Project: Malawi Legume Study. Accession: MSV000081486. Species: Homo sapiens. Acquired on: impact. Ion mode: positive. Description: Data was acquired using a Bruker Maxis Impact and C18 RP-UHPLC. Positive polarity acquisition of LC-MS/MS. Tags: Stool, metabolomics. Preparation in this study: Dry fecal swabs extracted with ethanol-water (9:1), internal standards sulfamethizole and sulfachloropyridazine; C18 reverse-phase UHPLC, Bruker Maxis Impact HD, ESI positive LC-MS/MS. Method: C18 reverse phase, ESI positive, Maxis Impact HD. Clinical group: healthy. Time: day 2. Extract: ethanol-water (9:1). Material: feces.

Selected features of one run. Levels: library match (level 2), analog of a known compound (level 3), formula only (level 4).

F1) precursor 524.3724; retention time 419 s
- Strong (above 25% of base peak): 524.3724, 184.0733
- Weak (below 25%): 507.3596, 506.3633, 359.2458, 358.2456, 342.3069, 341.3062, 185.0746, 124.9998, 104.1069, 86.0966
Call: Lipid: LPC 18:0 (C26H54NO7P, [M+H]+).
Peak formulas, by exact mass: m/z 86.0966 C5H12N+; m/z 104.1069 C5H14NO+; m/z 124.9998 C2H6O4P+; m/z 184.0733 C5H15NO4P+; m/z 341.3062 C24H39N+•; m/z 524.3724 C26H55NO7P+ precursor

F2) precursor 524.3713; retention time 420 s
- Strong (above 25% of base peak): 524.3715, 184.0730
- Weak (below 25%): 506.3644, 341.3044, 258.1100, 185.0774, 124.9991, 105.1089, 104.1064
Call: LPC 18:0, C26H54NO7P, [M+H]+; lysophosphatidylcholine by its class-specific fragments.
Peak formulas, by exact mass: m/z 104.1064 C5H14NO+; m/z 124.9991 C2H6O4P+; m/z 184.0730 C5H15NO4P+; m/z 341.3044 C21H41O3+; m/z 524.3715 C26H55NO7P+ precursor

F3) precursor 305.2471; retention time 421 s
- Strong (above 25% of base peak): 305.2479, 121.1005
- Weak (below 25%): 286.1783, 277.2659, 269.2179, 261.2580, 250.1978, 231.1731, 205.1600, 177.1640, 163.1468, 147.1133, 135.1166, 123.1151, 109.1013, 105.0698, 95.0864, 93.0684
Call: Ion formula C20H33O2+; adduct and structure open.
Peak formulas, by exact mass: m/z 105.0698 C8H9+; m/z 109.1013 C8H13+; m/z 121.1005 C9H13+; m/z 135.1166 C10H15+; m/z 163.1468 C12H19+; m/z 177.1640 C13H21+; m/z 231.1731 C16H23O+ (loss of C4H10O); m/z 261.2580 C19H33+ (loss of CO2); m/z 305.2479 C20H33O2+ precursor

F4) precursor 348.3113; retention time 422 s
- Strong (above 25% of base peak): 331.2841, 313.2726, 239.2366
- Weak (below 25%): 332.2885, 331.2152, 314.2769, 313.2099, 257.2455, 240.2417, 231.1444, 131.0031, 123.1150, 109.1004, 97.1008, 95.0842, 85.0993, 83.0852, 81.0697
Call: [M+NH4]+ of C19H38O4. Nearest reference: MG 16:0; the fit is partial. Compound class: monoacylglycerol.
Peak formulas, by exact mass: m/z 81.0697 C6H9+; m/z 83.0852 C6H11+; m/z 95.0842 C7H11+; m/z 97.1008 C7H13+; m/z 109.1004 C8H13+; m/z 239.2366 C16H31O+; m/z 257.2455 C16H33O2+ (loss of C3H9NO2); m/z 313.2726 C19H37O3+ (loss of H2O + NH3); m/z 331.2841 C19H39O4+ (loss of NH3)

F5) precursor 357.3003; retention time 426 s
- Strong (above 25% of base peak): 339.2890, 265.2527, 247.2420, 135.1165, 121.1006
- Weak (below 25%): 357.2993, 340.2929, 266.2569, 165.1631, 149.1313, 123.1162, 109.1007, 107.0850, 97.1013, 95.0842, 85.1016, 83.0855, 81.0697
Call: MG 18:1, C21H40O4, [M+H]+ (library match). (monoacylglycerol).
Peak formulas, by exact mass: m/z 81.0697 C6H9+; m/z 83.0855 C6H11+; m/z 85.1016 C6H13+; m/z 95.0842 C7H11+; m/z 97.1013 C7H13+; m/z 107.0850 C8H11+; m/z 109.1007 C8H13+; m/z 121.1006 C9H13+; m/z 123.1162 C9H15+; m/z 135.1165 C10H15+; m/z 149.1313 C11H17+; m/z 165.1631 C12H21+; m/z 247.2420 C18H31+; m/z 265.2527 C18H33O+ (loss of C3H8O3); m/z 339.2890 C21H39O3+ (loss of H2O); m/z 357.2993 C21H41O4+ precursor

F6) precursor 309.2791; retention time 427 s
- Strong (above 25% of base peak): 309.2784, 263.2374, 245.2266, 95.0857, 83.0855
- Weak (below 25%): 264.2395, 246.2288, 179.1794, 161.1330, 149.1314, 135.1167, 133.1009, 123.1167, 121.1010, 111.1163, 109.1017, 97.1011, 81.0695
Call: Ion formula C20H37O2+; adduct and structure open. Likely class: Fatty Acyls.
Peak formulas, by exact mass: m/z 81.0695 C6H9+; m/z 83.0855 C6H11+; m/z 95.0857 C7H11+; m/z 97.1011 C7H13+; m/z 109.1017 C8H13+; m/z 111.1163 C8H15+; m/z 121.1010 C9H13+; m/z 123.1167 C9H15+; m/z 133.1009 C10H13+; m/z 135.1167 C10H15+; m/z 149.1314 C11H17+; m/z 161.1330 C12H17+; m/z 179.1794 C13H23+; m/z 245.2266 C18H29+ (loss of C2H8O2); m/z 263.2374 C18H31O+ (loss of C2H6O); m/z 309.2784 C20H37O2+ precursor

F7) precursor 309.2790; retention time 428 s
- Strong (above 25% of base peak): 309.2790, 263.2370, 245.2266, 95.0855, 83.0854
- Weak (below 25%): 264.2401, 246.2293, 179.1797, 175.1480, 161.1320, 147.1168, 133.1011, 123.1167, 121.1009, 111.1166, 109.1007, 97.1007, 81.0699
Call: Ion formula C20H37O2+; adduct and structure open.
Peak formulas, by exact mass: m/z 81.0699 C6H9+; m/z 83.0854 C6H11+; m/z 95.0855 C7H11+; m/z 97.1007 C7H13+; m/z 109.1007 C8H13+; m/z 111.1166 C8H15+; m/z 121.1009 C9H13+; m/z 123.1167 C9H15+; m/z 133.1011 C10H13+; m/z 147.1168 C11H15+; m/z 161.1320 C12H17+; m/z 179.1797 C13H23+; m/z 245.2266 C18H29+ (loss of C2H8O2); m/z 263.2370 C18H31O+ (loss of C2H6O); m/z 309.2790 C20H37O2+ precursor

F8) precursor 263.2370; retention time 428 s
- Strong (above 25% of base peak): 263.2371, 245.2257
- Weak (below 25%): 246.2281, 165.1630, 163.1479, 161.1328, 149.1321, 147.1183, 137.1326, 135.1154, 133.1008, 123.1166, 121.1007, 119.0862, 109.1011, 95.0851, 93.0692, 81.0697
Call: Ion formula C18H31O+; adduct and structure open. Likely class: Fatty Acyls.
Peak formulas, by exact mass: m/z 81.0697 C6H9+; m/z 93.0692 C7H9+; m/z 95.0851 C7H11+; m/z 109.1011 C8H13+; m/z 119.0862 C9H11+; m/z 121.1007 C9H13+; m/z 123.1166 C9H15+; m/z 133.1008 C10H13+; m/z 135.1154 C10H15+; m/z 137.1326 C10H17+; m/z 149.1321 C11H17+; m/z 161.1328 C12H17+; m/z 163.1479 C12H19+; m/z 165.1630 C12H21+ (loss of C6H10O); m/z 245.2257 C18H29+ (loss of H2O); m/z 263.2371 C18H31O+ precursor

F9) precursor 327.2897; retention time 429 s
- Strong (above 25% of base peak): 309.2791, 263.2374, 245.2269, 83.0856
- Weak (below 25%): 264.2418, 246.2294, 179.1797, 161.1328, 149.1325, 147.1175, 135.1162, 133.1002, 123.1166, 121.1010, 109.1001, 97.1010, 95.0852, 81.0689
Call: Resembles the [M+H]+ spectrum of FA 18:2 ethyl ester (m/z 309.2788); the precursor differs by +H2O. That gives C20H39O3+. Probably water added: a hydrated form, or a less dehydrated ion of the same compound; the site is not known. The formula is firmer than the structure.
Peak formulas, by exact mass: m/z 81.0689 C6H9+; m/z 83.0856 C6H11+; m/z 95.0852 C7H11+; m/z 97.1010 C7H13+; m/z 109.1001 C8H13+; m/z 121.1010 C9H13+; m/z 123.1166 C9H15+; m/z 133.1002 C10H13+; m/z 135.1162 C10H15+; m/z 149.1325 C11H17+; m/z 161.1328 C12H17+; m/z 179.1797 C13H23+; m/z 245.2269 C18H29+ (loss of C2H10O3); m/z 263.2374 C18H31O+ (loss of C2H8O2); m/z 309.2791 C20H37O2+ (loss of H2O)

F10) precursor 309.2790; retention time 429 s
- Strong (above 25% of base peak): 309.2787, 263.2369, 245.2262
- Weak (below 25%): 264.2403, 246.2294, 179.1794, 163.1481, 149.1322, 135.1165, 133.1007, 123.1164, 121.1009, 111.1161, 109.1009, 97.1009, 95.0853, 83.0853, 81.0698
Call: Ion formula C20H37O2+; adduct and structure open. Likely class: Fatty Acyls.
Peak formulas, by exact mass: m/z 81.0698 C6H9+; m/z 83.0853 C6H11+; m/z 95.0853 C7H11+; m/z 97.1009 C7H13+; m/z 109.1009 C8H13+; m/z 111.1161 C8H15+; m/z 121.1009 C9H13+; m/z 123.1164 C9H15+; m/z 133.1007 C10H13+; m/z 135.1165 C10H15+; m/z 149.1322 C11H17+; m/z 163.1481 C12H19+; m/z 179.1794 C13H23+; m/z 245.2262 C18H29+ (loss of C2H8O2); m/z 263.2369 C18H31O+ (loss of C2H6O); m/z 309.2787 C20H37O2+ precursor

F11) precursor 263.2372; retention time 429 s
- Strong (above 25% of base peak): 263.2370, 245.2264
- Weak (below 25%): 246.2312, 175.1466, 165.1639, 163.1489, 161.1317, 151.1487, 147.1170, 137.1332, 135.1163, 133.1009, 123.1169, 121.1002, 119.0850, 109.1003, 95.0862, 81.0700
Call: Ion formula C18H31O+; adduct and structure open. Likely class: Fatty Acyls.
Peak formulas, by exact mass: m/z 81.0700 C6H9+; m/z 95.0862 C7H11+; m/z 109.1003 C8H13+; m/z 119.0850 C9H11+; m/z 121.1002 C9H13+; m/z 123.1169 C9H15+; m/z 133.1009 C10H13+; m/z 135.1163 C10H15+; m/z 147.1170 C11H15+; m/z 151.1487 C11H19+; m/z 161.1317 C12H17+; m/z 165.1639 C12H21+ (loss of C6H10O); m/z 175.1466 C13H19+ (loss of C5H12O); m/z 245.2264 C18H29+ (loss of H2O); m/z 263.2370 C18H31O+ precursor

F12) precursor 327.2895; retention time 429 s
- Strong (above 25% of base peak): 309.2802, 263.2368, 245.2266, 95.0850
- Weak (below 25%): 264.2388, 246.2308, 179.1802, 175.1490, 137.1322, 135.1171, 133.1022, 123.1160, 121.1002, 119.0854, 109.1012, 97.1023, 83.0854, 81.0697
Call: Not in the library, but it fragments like FA 18:2 ethyl ester offset by +18.0106 = +H2O. Ion formula C20H39O3+. Likely change: water added: a hydrated form, or a less dehydrated ion of the same compound. Treat the relationship as a lead only.
Peak formulas, by exact mass: m/z 81.0697 C6H9+; m/z 83.0854 C6H11+; m/z 95.0850 C7H11+; m/z 109.1012 C8H13+; m/z 119.0854 C9H11+; m/z 121.1002 C9H13+; m/z 123.1160 C9H15+; m/z 135.1171 C10H15+; m/z 137.1322 C10H17+; m/z 245.2266 C18H29+ (loss of C2H10O3); m/z 263.2368 C18H31O+ (loss of C2H8O2)

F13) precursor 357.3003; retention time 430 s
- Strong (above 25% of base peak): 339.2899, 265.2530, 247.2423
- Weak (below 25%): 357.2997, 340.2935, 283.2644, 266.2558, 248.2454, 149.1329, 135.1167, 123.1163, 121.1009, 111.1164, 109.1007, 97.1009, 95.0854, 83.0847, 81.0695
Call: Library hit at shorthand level: MG 18:1 | C21H40O4 | [M+H]+. (monoacylglycerol).
Peak formulas, by exact mass: m/z 81.0695 C6H9+; m/z 83.0847 C6H11+; m/z 95.0854 C7H11+; m/z 97.1009 C7H13+; m/z 109.1007 C8H13+; m/z 111.1164 C8H15+; m/z 121.1009 C9H13+; m/z 123.1163 C9H15+; m/z 135.1167 C10H15+; m/z 149.1329 C11H17+; m/z 247.2423 C18H31+; m/z 265.2530 C18H33O+ (loss of C3H8O3); m/z 339.2899 C21H39O3+ (loss of H2O); m/z 357.2997 C21H41O4+ precursor

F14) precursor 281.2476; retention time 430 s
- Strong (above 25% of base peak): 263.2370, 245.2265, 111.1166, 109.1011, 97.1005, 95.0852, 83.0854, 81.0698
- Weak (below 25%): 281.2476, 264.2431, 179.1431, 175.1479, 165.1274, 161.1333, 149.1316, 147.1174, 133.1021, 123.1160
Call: C18H33O2+; most likely C18H32O2 as [M+H]+. No structure assigned. Likely class: Fatty Acyls.
Peak formulas, by exact mass: m/z 81.0698 C6H9+; m/z 83.0854 C6H11+; m/z 95.0852 C7H11+; m/z 97.1005 C7H13+; m/z 109.1011 C8H13+; m/z 111.1166 C8H15+; m/z 123.1160 C9H15+; m/z 147.1174 C11H15+; m/z 149.1316 C11H17+; m/z 165.1274 C11H17O+; m/z 179.1431 C12H19O+; m/z 245.2265 C18H29+ (loss of 2 H2O); m/z 263.2370 C18H31O+ (loss of H2O); m/z 281.2476 C18H33O2+ precursor

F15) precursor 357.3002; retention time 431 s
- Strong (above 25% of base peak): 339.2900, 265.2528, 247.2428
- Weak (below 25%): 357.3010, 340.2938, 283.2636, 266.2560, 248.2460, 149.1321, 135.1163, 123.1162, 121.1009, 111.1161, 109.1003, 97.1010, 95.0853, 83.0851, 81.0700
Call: C21H40O4, seen as [M+H]+: MG 18:1.
Peak formulas, by exact mass: m/z 81.0700 C6H9+; m/z 83.0851 C6H11+; m/z 95.0853 C7H11+; m/z 97.1010 C7H13+; m/z 109.1003 C8H13+; m/z 111.1161 C8H15+; m/z 121.1009 C9H13+; m/z 123.1162 C9H15+; m/z 135.1163 C10H15+; m/z 149.1321 C11H17+; m/z 247.2428 C18H31+; m/z 265.2528 C18H33O+ (loss of C3H8O3); m/z 283.2636 C18H35O2+ (loss of C3H6O2); m/z 339.2900 C21H39O3+ (loss of H2O); m/z 357.3010 C21H41O4+ precursor

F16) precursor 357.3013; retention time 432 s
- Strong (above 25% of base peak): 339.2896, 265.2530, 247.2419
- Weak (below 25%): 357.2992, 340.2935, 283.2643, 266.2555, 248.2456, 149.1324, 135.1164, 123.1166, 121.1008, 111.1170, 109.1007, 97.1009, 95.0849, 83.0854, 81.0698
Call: Lipid MG 18:1 (C21H40O4, [M+H]+), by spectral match. Belongs to monoacylglycerol.
Peak formulas, by exact mass: m/z 81.0698 C6H9+; m/z 83.0854 C6H11+; m/z 95.0849 C7H11+; m/z 97.1009 C7H13+; m/z 109.1007 C8H13+; m/z 111.1170 C8H15+; m/z 121.1008 C9H13+; m/z 123.1166 C9H15+; m/z 135.1164 C10H15+; m/z 149.1324 C11H17+; m/z 247.2419 C18H31+; m/z 265.2530 C18H33O+ (loss of C3H8O3); m/z 339.2896 C21H39O3+ (loss of H2O); m/z 357.2992 C21H41O4+ precursor

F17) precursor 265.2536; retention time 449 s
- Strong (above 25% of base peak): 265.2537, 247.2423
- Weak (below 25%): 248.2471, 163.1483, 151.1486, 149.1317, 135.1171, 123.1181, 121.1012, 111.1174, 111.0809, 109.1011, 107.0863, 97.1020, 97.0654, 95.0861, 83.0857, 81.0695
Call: Ion formula C18H33O+; adduct and structure open. Likely class: Fatty Acyls. Possibly formed in the source.
Peak formulas, by exact mass: m/z 81.0695 C6H9+; m/z 83.0857 C6H11+; m/z 95.0861 C7H11+; m/z 97.0654 C6H9O+; m/z 109.1011 C8H13+; m/z 111.0809 C7H11O+; m/z 111.1174 C8H15+; m/z 121.1012 C9H13+; m/z 135.1171 C10H15+; m/z 149.1317 C11H17+; m/z 151.1486 C11H19+; m/z 163.1483 C12H19+; m/z 247.2423 C18H31+ (loss of H2O); m/z 265.2537 C18H33O+ precursor

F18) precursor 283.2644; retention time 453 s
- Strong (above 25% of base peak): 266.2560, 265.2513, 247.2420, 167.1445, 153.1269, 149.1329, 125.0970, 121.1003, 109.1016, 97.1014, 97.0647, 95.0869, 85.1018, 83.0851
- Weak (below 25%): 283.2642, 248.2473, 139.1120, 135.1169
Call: Ion formula C18H35O2+; adduct and structure open.
Peak formulas, by exact mass: m/z 83.0851 C6H11+; m/z 85.1018 C6H13+; m/z 97.0647 C6H9O+; m/z 97.1014 C7H13+; m/z 109.1016 C8H13+; m/z 121.1003 C9H13+; m/z 135.1169 C10H15+; m/z 139.1120 C9H15O+; m/z 149.1329 C11H17+; m/z 153.1269 C10H17O+; m/z 247.2420 C18H31+ (loss of 2 H2O); m/z 265.2513 C18H33O+ (loss of H2O); m/z 283.2642 C18H35O2+ precursor

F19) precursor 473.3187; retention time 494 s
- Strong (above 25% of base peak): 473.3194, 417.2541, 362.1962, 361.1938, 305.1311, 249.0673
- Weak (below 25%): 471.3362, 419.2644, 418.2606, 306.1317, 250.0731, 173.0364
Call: C29H46O3P+; most likely C29H45O3P as [M+H]+. No structure assigned. Likely class: Benzene and substituted derivatives.
Peak formulas, by exact mass: m/z 173.0364 C7H10O3P+; m/z 249.0673 C13H14O3P+; m/z 305.1311 C17H22O3P+; m/z 361.1938 C21H30O3P+; m/z 417.2541 C25H38O3P+ (loss of C4H8); m/z 418.2606 C25H39O3P+•; m/z 473.3194 C29H46O3P+ precursor
Candidates for C29H45O3P [M+H]+, with the chance of each: 25% CC(C)(C)c1ccc(OP(C)(=O)Oc2ccc(C(C)(C)C)cc2C(C)(C)C)c(C(C)(C)C)c1; 14% bis(2,4-ditert-butylphenyl) methyl phosphite, COP(Oc1ccc(C(C)(C)C)cc1C(C)(C)C)Oc1ccc(C(C)(C)C)cc1C(C)(C)C; 11% Cc1cc(C(C)(C)C)c(OP(O)Oc2ccc(C(C)(C)C)cc2C(C)(C)C)c(C(C)(C)C)c1; 50% something else

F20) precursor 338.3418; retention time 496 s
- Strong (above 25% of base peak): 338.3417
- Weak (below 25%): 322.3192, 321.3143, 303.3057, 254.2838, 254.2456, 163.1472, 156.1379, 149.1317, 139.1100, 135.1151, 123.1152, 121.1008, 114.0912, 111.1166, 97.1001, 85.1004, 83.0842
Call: C22H44NO+; most likely C22H43NO as [M+H]+. No structure assigned. Likely class: Fatty Acyls.
Peak formulas, by exact mass: m/z 83.0842 C6H11+; m/z 85.1004 C6H13+; m/z 97.1001 C7H13+; m/z 111.1166 C8H15+; m/z 114.0912 C6H12NO+; m/z 121.1008 C9H13+; m/z 149.1317 C11H17+; m/z 156.1379 C9H18NO+; m/z 163.1472 C12H19+; m/z 254.2456 C16H32NO+ (loss of C6H12); m/z 254.2838 C17H36N+ (loss of C5H8O); m/z 321.3143 C22H41O+ (loss of NH3); m/z 338.3417 C22H44NO+ precursor

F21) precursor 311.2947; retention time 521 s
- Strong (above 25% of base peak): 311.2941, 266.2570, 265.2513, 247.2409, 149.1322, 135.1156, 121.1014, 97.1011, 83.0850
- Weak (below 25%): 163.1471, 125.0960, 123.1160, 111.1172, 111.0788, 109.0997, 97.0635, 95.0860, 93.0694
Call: C20H38O2, seen as [M+H]+: FA 18:1 ethyl ester. Double-bond position and branching are not determined.
Peak formulas, by exact mass: m/z 83.0850 C6H11+; m/z 93.0694 C7H9+; m/z 95.0860 C7H11+; m/z 97.0635 C6H9O+; m/z 97.1011 C7H13+; m/z 111.1172 C8H15+; m/z 121.1014 C9H13+; m/z 123.1160 C9H15+; m/z 125.0960 C8H13O+; m/z 135.1156 C10H15+; m/z 149.1322 C11H17+; m/z 163.1471 C12H19+; m/z 247.2409 C18H31+ (loss of C2H8O2); m/z 265.2513 C18H33O+ (loss of C2H6O); m/z 311.2941 C20H39O2+ precursor

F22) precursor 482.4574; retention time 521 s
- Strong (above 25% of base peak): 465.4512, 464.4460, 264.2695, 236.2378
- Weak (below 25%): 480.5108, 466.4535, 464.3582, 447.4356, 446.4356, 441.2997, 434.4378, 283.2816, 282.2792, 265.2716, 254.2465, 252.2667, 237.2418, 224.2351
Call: [M+H]+ of Cer 30:1;O2, C30H59NO3 (rule-based lipid annotation).
Peak formulas, by exact mass: m/z 224.2351 C15H30N+; m/z 236.2378 C16H30N+; m/z 252.2667 C17H34N+; m/z 254.2465 C16H32NO+; m/z 282.2792 C18H36NO+; m/z 446.4356 C30H56NO+ (loss of 2 H2O); m/z 464.4460 C30H58NO2+ (loss of H2O)

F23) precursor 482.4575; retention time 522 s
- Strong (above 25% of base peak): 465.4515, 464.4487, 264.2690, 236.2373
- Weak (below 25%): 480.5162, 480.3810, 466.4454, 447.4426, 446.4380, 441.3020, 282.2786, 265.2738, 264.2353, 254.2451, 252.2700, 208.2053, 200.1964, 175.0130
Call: ceramide; Cer 18:1;O2/12:0; C30H59NO3; [M+H]+.
Peak formulas, by exact mass: m/z 208.2053 C14H26N+; m/z 236.2373 C16H30N+; m/z 264.2690 C18H34N+; m/z 282.2786 C18H36NO+

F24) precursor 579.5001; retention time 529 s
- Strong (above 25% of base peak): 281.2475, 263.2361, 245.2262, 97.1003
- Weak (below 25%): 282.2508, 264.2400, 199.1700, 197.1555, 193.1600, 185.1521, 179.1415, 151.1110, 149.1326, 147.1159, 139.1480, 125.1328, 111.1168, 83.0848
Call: C36H67O5+; most likely C36H66O5 as [M+H]+. No structure assigned. Likely class: Fatty Acyls.
Peak formulas, by exact mass: m/z 83.0848 C6H11+; m/z 97.1003 C7H13+; m/z 111.1168 C8H15+; m/z 125.1328 C9H17+; m/z 139.1480 C10H19+; m/z 147.1159 C11H15+; m/z 149.1326 C11H17+; m/z 151.1110 C10H15O+; m/z 179.1415 C12H19O+; m/z 185.1521 C11H21O2+; m/z 245.2262 C18H29+; m/z 263.2361 C18H31O+; m/z 281.2475 C18H33O2+
Candidates for C36H66O5 [M+H]+, with the chance of each: 22% CCCCCCC(O)CC=CCCCCCCCC(=O)OC(CC=CCCCCCCCC(=O)O)CCCCCC; 5% CCCCCC=CCC(CCCCCCCCC(=O)O)OC(CC=CCCCCC)CCCCCCCCC(=O)O; 5% 10-[(Z)-10-hydroxyoctadec-12-enoyl]oxyoctadec-12-enoic acid, CCCCCC=CCC(O)CCCCCCCCC(=O)OC(CC=CCCCCC)CCCCCCCCC(=O)O; 4% CCCCCCC(CC=CCCCCCCCC(=O)O)OC(CC=CCCCCCCCC(=O)O)CCCCCC; 64% something else

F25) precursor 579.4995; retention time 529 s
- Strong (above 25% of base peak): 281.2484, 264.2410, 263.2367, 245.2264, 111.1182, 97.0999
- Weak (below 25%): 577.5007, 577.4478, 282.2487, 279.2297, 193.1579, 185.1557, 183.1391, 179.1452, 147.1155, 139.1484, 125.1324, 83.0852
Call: C36H67O5+; most likely C36H66O5 as [M+H]+. No structure assigned. Likely class: Fatty Acyls.
Peak formulas, by exact mass: m/z 83.0852 C6H11+; m/z 97.0999 C7H13+; m/z 125.1324 C9H17+; m/z 139.1484 C10H19+; m/z 147.1155 C11H15+; m/z 193.1579 C13H21O+; m/z 245.2264 C18H29+; m/z 263.2367 C18H31O+; m/z 279.2297 C18H31O2+; m/z 281.2484 C18H33O2+
Candidates for C36H66O5 [M+H]+, with the chance of each: 22% CCCCCCC(O)CC=CCCCCCCCC(=O)OC(CC=CCCCCCCCC(=O)O)CCCCCC; 5% CCCCCC=CCC(CCCCCCCCC(=O)O)OC(CC=CCCCCC)CCCCCCCCC(=O)O; 5% 10-[(Z)-10-hydroxyoctadec-12-enoyl]oxyoctadec-12-enoic acid, CCCCCC=CCC(O)CCCCCCCCC(=O)OC(CC=CCCCCC)CCCCCCCCC(=O)O; 4% CCCCCCC(CC=CCCCCCCCC(=O)O)OC(CC=CCCCCCCCC(=O)O)CCCCCC; 64% something else

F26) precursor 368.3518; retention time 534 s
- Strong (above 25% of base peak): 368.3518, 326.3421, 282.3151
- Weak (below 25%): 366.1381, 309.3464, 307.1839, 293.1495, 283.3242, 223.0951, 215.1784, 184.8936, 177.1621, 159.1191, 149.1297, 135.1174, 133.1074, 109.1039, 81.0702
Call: Ion formula C23H46NO2+; adduct and structure open.
Peak formulas, by exact mass: m/z 81.0702 C6H9+; m/z 135.1174 C10H15+; m/z 177.1621 C13H21+; m/z 282.3151 C19H40N+ (loss of C4H6O2); m/z 326.3421 C21H44NO+ (loss of C2H2O); m/z 368.3518 C23H46NO2+ precursor

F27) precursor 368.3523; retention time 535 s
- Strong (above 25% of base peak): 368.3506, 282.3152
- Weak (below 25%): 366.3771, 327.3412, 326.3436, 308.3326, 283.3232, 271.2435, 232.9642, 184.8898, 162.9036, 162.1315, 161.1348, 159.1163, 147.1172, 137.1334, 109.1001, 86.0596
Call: Ion formula C23H46NO2+; adduct and structure open.
Peak formulas, by exact mass: m/z 86.0596 C4H8NO+; m/z 109.1001 C8H13+; m/z 147.1172 C11H15+; m/z 159.1163 C12H15+; m/z 282.3152 C19H40N+ (loss of C4H6O2); m/z 368.3506 C23H46NO2+ precursor

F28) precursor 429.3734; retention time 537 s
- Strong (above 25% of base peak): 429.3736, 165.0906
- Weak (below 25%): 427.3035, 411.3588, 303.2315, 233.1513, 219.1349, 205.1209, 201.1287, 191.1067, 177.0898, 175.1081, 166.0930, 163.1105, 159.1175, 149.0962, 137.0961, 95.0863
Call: Ion formula C29H49O2+; adduct and structure open. Likely class: Prenol lipids.
Peak formulas, by exact mass: m/z 137.0961 C9H13O+; m/z 149.0962 C10H13O+; m/z 163.1105 C11H15O+; m/z 165.0906 C10H13O2+; m/z 177.0898 C11H13O2+; m/z 191.1067 C12H15O2+; m/z 205.1209 C13H17O2+; m/z 303.2315 C20H31O2+; m/z 411.3588 C29H47O+ (loss of H2O); m/z 429.3736 C29H49O2+ precursor
Candidates, with the chance of each: 12% Cc1c(C)c2c(c(C)c1O)C=CC(C)(CCCC(C)CCCC(C)CCCC(C)C)O2 as [M+H]+; 9% Tocopherylquinone, CC1=C(C)C(=O)C(CCC(C)(O)CCCC(C)CCCC(C)CCCC(C)C)=C(C)C1=O as [M+H-H2O]+; 4% Cc1c(C)c2c(c(C)c1O)CCC(C)(CCCC(C)CCCC(C)CCCC(C)(C)O)O2 as [M+H-H2O]+; 3% 13-hydroxy-alpha-tocopherol, Cc1c(C)c2c(c(C)c1O)CCC(C)(CCCC(C)CCCC(C)CCCC(C)CO)O2 as [M+H-H2O]+; 72% something else

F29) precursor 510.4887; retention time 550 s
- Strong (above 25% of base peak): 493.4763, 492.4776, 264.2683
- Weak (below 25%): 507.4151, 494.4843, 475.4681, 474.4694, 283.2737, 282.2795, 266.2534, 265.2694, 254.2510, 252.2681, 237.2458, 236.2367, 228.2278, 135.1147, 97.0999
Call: ceramide; Cer 18:1;O2/14:0; C32H63NO3; [M+H]+.
Peak formulas, by exact mass: m/z 236.2367 C16H30N+; m/z 252.2681 C17H34N+; m/z 264.2683 C18H34N+; m/z 282.2795 C18H36NO+; m/z 492.4776 C32H62NO2+ (loss of H2O)
